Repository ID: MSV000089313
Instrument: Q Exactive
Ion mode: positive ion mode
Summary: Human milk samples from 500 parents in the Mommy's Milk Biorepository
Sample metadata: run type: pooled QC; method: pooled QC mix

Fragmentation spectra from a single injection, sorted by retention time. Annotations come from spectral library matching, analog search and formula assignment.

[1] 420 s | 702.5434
m/z 55.0548, 13.9 (C4H7+); 57.0704, 14.9 (C4H9+); 67.0546, 17.5 (C5H7+); 69.0703, 23.7 (C5H9+); 81.0701, 24.3 (C6H9+); 83.0857, 21.8 (C6H11+); 93.0700, 14.3 (C7H9+); 95.0856, 27.8 (C7H11+); 97.1013, 23.9 (C7H13+); 109.1013, 21.4 (C8H13+); 121.1012, 16.4 (C9H13+); 184.0737, 53.4 (C5H15NO4P+); 266.2845, 13.2 (C18H36N+); 313.2737, 22.6 (C19H37O3+); 338.2774, 11.9; 339.2898, 100.0 (C21H39O3+); 340.2931, 22.9; 364.2617, 29.5 (C18H39NO4P+).
Call: The ion is C39H77NO7P+. Likely class: Glycerophospholipids. Estimated probability 1.00.

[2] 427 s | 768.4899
m/z 57.0704, 20.0; 67.0547, 18.2 (C5H7+); 71.0859, 18.2; 81.0701, 20.0 (C6H9+); 83.0858, 17.7 (C6H11+); 93.0700, 22.9 (C7H9+); 95.0856, 20.0; 109.1013, 13.3; 111.0805, 32.9 (C7H11O+); 121.1012, 33.6 (C9H13+); 125.0961, 14.5 (C8H13O+); 143.0704, 33.2 (C7H11O3+); 167.1068, 100.0 (C10H15O2+); 181.1225, 32.6 (C11H17O2+); 184.0734, 25.0; 185.1173, 68.1 (C10H17O3+); 199.1330, 23.4 (C11H19O3+); 467.4095, 13.2.
Call: Tentative: Monactin (C41H66O12, [M+NH4]+), CCC1CC2CCC(O2)C(C)C(=O)OC(C)CC2CCC(O2)C(C)C(=O)OC(C)CC2CCC(O2)C(C)C(=O)OC(C)CC2CCC(O2)C(C)C(=O)O1, or a close isomer. (Phenylpropanoids and polyketides / Macrolides and analogues)

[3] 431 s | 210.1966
m/z 97.0760, 9.8 (C5H9N2+ (loss of C7H15N)); 98.0965, 5.7 (C6H12N+ (loss of C6H12N2)); 100.1122, 15.4 (C6H14N+ (loss of C6H10N2)); 105.9332, 4.9; 111.0918, 9.7 (C6H11N2+ (loss of C6H13N)); 124.0870, 5.9 (C6H10N3+ (loss of C6H14)); 125.1071, 5.6 (C7H13N2+ (loss of C5H11N)); 126.1277, 6.5 (C8H16N+ (loss of C4H8N2)); 136.0183, 5.8; 136.0870, 5.9; 139.1231, 100.0 (C8H15N2+ (loss of C4H9N)); 140.1263, 6.4; 141.1387, 12.7 (C8H17N2+ (loss of C4H7N)); 153.0911, 6.2; 167.1544, 31.5 (C10H19N2+ (loss of C2H5N)); 174.9826, 6.2; 199.2409, 4.9; 210.1964, 6.1 (C12H24N3+ precursor).
Call: The ion is C12H24N3+. Estimated probability 0.98.

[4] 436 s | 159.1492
m/z 70.0655, 10.1 (C4H8N+ (loss of C4H11NO)); 71.0607, 4.8 (C3H7N2+ (loss of C5H12O)); 72.0811, 100.0 (C4H10N+ (loss of C4H9NO)); 73.0845, 4.8; 87.0554, 18.0 (C3H7N2O+ (loss of C5H12)); 90.9767, 10.4; 98.0965, 23.2 (C6H12N+ (loss of C2H7NO)); 100.0757, 5.4 (C5H10NO+ (loss of C3H9N)); 100.1120, 4.2 (C6H14N+ (loss of C2H5NO)); 114.0914, 4.8 (C6H12NO+ (loss of C2H7N)); 115.1230, 16.1 (C6H15N2+ (loss of C2H4O)); 116.1071, 17.8 (C6H14NO+ (loss of C2H5N)); 120.0556, 4.3; 142.1227, 4.7 (C8H16NO+ (loss of NH3)); 143.1542, 5.6; 159.1493, 8.3 (C8H19N2O+ precursor).
Call: C8H19N2O+; most likely C8H18N2O as [M+H]+. No structure assigned. Estimated probability 0.85.

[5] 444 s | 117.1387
m/z 55.0548, 9.3 (C4H7+ (loss of C2H10N2)); 58.0656, 15.2 (C3H8N+ (loss of C3H9N)); 59.0609, 4.2 (C2H7N2+ (loss of C4H10)); 59.0735, 8.3; 72.0811, 42.0 (C4H10N+ (loss of C2H7N)); 75.0556, 5.2; 98.0966, 17.0; 100.1122, 100.0 (C6H14N+ (loss of NH3)); 101.1156, 6.3.
Call: C6H17N2+; most likely C6H16N2 as [M+H]+. No structure assigned. Likely class: Organonitrogen compounds. Estimated probability 0.95.

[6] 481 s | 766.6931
m/z 55.0547, 16.1 (C4H7+); 57.0704, 80.5 (C4H9+); 67.0546, 48.5 (C5H7+); 69.0702, 31.1 (C5H9+); 71.0858, 74.0 (C5H11+); 81.0701, 81.2 (C6H9+); 83.0857, 43.5 (C6H11+); 85.1014, 39.3 (C6H13+); 95.0856, 100.0 (C7H11+); 97.1013, 31.6 (C7H13+); 109.1013, 71.8 (C8H13+); 121.1011, 16.8 (C9H13+); 123.1169, 26.1 (C9H15+); 135.1170, 15.0 (C10H15+); 137.1324, 12.0 (C10H17+); 467.4101, 54.6 (C29H55O4+); 468.4131, 20.9; 495.4402, 16.5 (C31H59O4+).
Call: Tentative composition C47H92NO6+.

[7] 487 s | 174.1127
m/z 58.0656, 15.1 (C3H8N+ (loss of C5H8O3)); 72.0811, 15.6 (C4H10N+ (loss of C4H6O3)); 73.0287, 40.2 (C3H5O2+ (loss of C5H11NO)); 84.0808, 7.2 (C5H10N+ (loss of C3H6O3)); 86.0966, 22.9 (C5H12N+ (loss of C3H4O3)); 100.1121, 100.0 (C6H14N+ (loss of C2H2O3)); 101.1155, 5.8; 102.0914, 27.9 (C5H12NO+ (loss of C3H4O2)); 128.1434, 35.5; 130.0394, 5.7; 130.0863, 10.0 (C6H12NO2+ (loss of C2H4O)); 174.1125, 40.3 (C8H16NO3+ precursor).
Call: The ion is C8H16NO3+. Estimated probability 0.99.

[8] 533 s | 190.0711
m/z 58.0656, 32.5 (C3H8N+ (loss of C4H4O5)); 69.0338, 31.6 (C4H5O+ (loss of C3H7NO4)); 81.0336, 69.2 (C5H5O+ (loss of C2H7NO4)); 85.0286, 31.6 (C4H5O2+ (loss of C3H7NO3)); 88.0757, 30.1 (C4H10NO+ (loss of C3H2O4)); 94.0653, 47.5 (C6H8N+ (loss of CH4O5)); 96.0444, 42.7 (C5H6NO+ (loss of C2H6O4)); 97.0285, 60.1 (C5H5O2+ (loss of C2H7NO3)); 101.0596, 29.9 (C5H9O2+ (loss of C2H3NO3)); 108.0445, 100.0 (C6H6NO+ (loss of CH6O4)); 122.0601, 47.1; 124.0396, 32.1 (C6H6NO2+ (loss of CH6O3)); 126.0550, 34.1 (C6H8NO2+ (loss of CH2O2 + H2O)); 144.0660, 36.6 (C6H10NO3+ (loss of CH2O2)); 162.0763, 58.9 (C6H12NO4+ (loss of CO)); 172.0611, 39.1 (C7H10NO4+ (loss of H2O)); 172.0971, 52.7; 173.0712, 49.4.
Call: The ion is C7H12NO5+. Estimated probability 0.98.

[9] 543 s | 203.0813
m/z 80.0497, 26.5 (C5H6N+ (loss of C6H5NO2)); 81.0337, 26.4 (C5H5O+ (loss of C6H6N2O)); 84.0445, 17.1 (C4H6NO+ (loss of C7H5NO)); 95.0492, 17.7 (C6H7O+ (loss of C5H4N2O)); 97.0286, 15.2 (C5H5O2+ (loss of C6H6N2)); 108.0444, 22.3 (C6H6NO+ (loss of C5H5NO)); 110.0598, 14.0 (C6H8NO+ (loss of C5H3NO)); 123.0804, 19.3; 126.0548, 36.2 (C6H8NO2+ (loss of C5H3N)); 163.9404, 17.3; 169.0856, 14.8; 175.0866, 26.6 (C10H11N2O+ (loss of CO)); 176.0706, 25.3 (C10H10NO2+ (loss of HCN)); 185.0711, 13.6 (C11H9N2O+ (loss of H2O)); 186.0757, 13.2; 187.0867, 17.6; 187.0968, 12.8; 203.0815, 100.0 (C11H11N2O2+ precursor).
Call: The ion is best explained as C11H11N2O2+.

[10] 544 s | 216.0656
m/z 80.0497, 40.3 (C5H6N+ (loss of C7H4O3)); 80.9480, 8.3; 81.0337, 100.0 (C5H5O+ (loss of C7H5NO2)); 82.0371, 6.9; 94.0651, 10.9; 95.0490, 6.9 (C6H7O+ (loss of C6H3NO2)); 108.0443, 7.7 (C6H6NO+ (loss of C6H4O2)); 111.0441, 22.3 (C6H7O2+ (loss of C6H3NO)); 122.0601, 7.9; 155.0705, 24.2; 173.0808, 23.4; 175.0867, 29.7; 176.0701, 8.6; 188.0707, 24.3 (C11H10NO2+ (loss of CO)); 189.1022, 15.2; 199.0868, 19.1; 200.0704, 7.9; 216.0655, 20.4 (C12H10NO3+ precursor).
Call: The ion is C12H10NO3+. This ion alone may not settle the call. Estimated probability 0.95.
